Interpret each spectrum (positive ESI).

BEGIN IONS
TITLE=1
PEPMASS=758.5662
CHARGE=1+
71.9920 144
111.0903 137
120.0801 140 C8H10N+
125.0033 133
129.1047 137
159.0866 194
161.0961 129 C11H13O+
164.1149 135
184.0728 999 C5H15NO4P+
184.1058 144
185.0781 236
186.1224 142
209.1020 175
211.1102 222
213.0845 214
233.1285 199 C11H22O3P+
236.0121 129
240.1344 137 C9H23NO4P+
243.1316 172
272.1461 129
327.2185 140
355.0637 133
368.2025 131
377.1857 142
404.2211 142
424.7081 144
452.2002 148
456.2375 129
474.7072 153
500.2163 137
537.7729 144
557.2597 153
622.0090 185
655.6794 161
679.4261 164
716.4341 142
END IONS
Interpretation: PC 34:2, C42H80NO8P, [M+H]+; phosphatidylcholine by its class-specific fragments. Sum composition; the individual chains are not resolved. Observed at 9.1 min.

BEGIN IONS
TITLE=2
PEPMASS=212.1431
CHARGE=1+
62.9800 124
92.0547 81
103.0536 118 C8H7+
105.0345 80
119.0738 103
120.0813 999 C8H10N+ loss of C7H8
121.0814 169
122.1353 98
131.9740 77
135.1037 175
136.1093 95
142.9781 85
143.9817 86
150.0282 97
152.0607 122
153.0648 83
153.0895 110
154.0674 98
155.9781 80
162.9279 89
169.0586 74
169.0840 145
170.0977 245
172.0829 87
178.9692 85
180.9798 109
186.9296 97
188.9896 75
193.0364 103
194.1039 77
196.1085 214
198.9681 143
200.9622 85
201.0862 75
206.9833 86
212.1438 566 C15H18N+ precursor
END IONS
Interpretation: Ion C15H18N+, likely [M+H]+ of C15H17N; structure open. Observed at 9.5 min.

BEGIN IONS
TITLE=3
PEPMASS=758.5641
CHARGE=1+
110.0710 71
129.0627 65
129.1022 64
130.1058 83
136.0741 69 C8H10NO+
137.0780 69
143.1125 67
171.0824 63
184.0728 999 C5H15NO4P+
185.0758 74
202.0881 75
226.1493 68
249.1189 63
267.1667 72
271.1125 86 C20H15O+
272.1543 77
305.1349 78
312.1434 69
312.8146 74
326.1909 69 C24H24N+
334.1477 67
335.1622 70
346.7862 67
370.1082 74
487.5824 81
490.1754 74
505.5474 64
506.0258 64
521.7741 63
526.2971 66
549.3116 62
561.1713 72
621.3367 67
644.0021 70
697.9965 65
758.5738 137 C42H81NO8P+ precursor
END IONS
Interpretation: Level 3: PC 34:2 | C42H80NO8P | [M+H]+. Observed at 9.5 min.

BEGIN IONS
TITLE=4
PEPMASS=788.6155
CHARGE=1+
95.0878 61
102.0672 61
102.0893 68
103.0536 65 C8H7+
104.8593 68
120.0784 57
121.0831 59
136.0719 58
168.1139 66
184.0730 999 C5H15NO4P+
184.1144 64
185.0782 93
186.0717 59
250.1583 59 C18H20N+
253.1887 64
268.1336 66 C17H18NO2+
299.1403 80
326.3237 82
358.1603 64
386.8397 60
389.7107 64
413.1497 70
458.7202 62
508.9631 58
536.8881 60
597.2758 60
602.8266 64
603.5247 167
605.5488 88 C39H73O4+
606.5399 100
607.0212 80
619.3264 74
619.7717 62
698.3901 65
700.4245 66
742.4432 65
END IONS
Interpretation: Fragments are those of a phosphatidylcholine. Mass fits PC 36:1, C44H86NO8P, as [M+H]+. Observed at 11.1 min.

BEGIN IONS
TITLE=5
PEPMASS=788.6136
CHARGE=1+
89.0971 33
95.0879 42
129.1022 40
135.1116 35
151.1576 35
162.9050 32
173.0412 37
184.0043 38
184.0730 999 C5H15NO4P+
184.8860 33
185.0760 92
185.1943 45
226.1533 41
267.2674 74 C18H35O+
286.2860 34
337.2688 58
337.9810 33
349.0663 43
361.2139 33
383.2008 38
413.9987 32
420.4421 33
446.7134 40
456.2204 34
462.6753 39
584.0542 34
603.5289 46 C39H71O4+
603.6205 39
604.5452 159
605.5435 112
606.5515 90
616.9080 35
656.9880 37
710.7311 35
785.5734 67
788.6205 48 C44H87NO8P+ precursor
END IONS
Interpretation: Fragments are those of a phosphatidylcholine. Mass fits PC 36:1, C44H86NO8P, as [M+H]+. Only the total of carbons and double bonds is known. Observed at 11.8 min.

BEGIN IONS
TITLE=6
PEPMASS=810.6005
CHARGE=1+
90.9022 45
111.0218 42
125.0028 81
141.1865 44
142.1708 43
147.9860 41
173.0134 47
184.0736 999
185.0791 77
186.0858 50
207.9965 107
210.8891 49
265.2515 42 C18H33O+
287.1224 43 C10H24O7P+
332.7630 43
333.1692 42
342.7761 55
361.2953 49 C20H41O5+
395.2498 42
402.8817 47
443.3153 48
447.7122 49
482.9261 46
496.3410 56 C24H51NO7P+
507.3530 41
511.1748 43
524.3501 46 C29H51NO5P+
605.5407 99
626.5019 70
626.5374 63
629.5540 68 C41H73O4+
715.5073 45 C43H72O6P+ loss of C3H13NO2
729.3983 41
752.5530 44 C43H79NO7P+ loss of C3H6O
807.5649 46
810.6029 125 C46H85NO8P+ precursor
END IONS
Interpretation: [M+H]+ of PC 38:4, C46H84NO8P (rule-based lipid annotation). Sum composition; the individual chains are not resolved. Observed at 12.5 min.

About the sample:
Organism or sample type: Homo sapiens
Instrument: maXis
Material: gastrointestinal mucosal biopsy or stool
Method: aqueous extract, maXis
Dataset: Human dataset
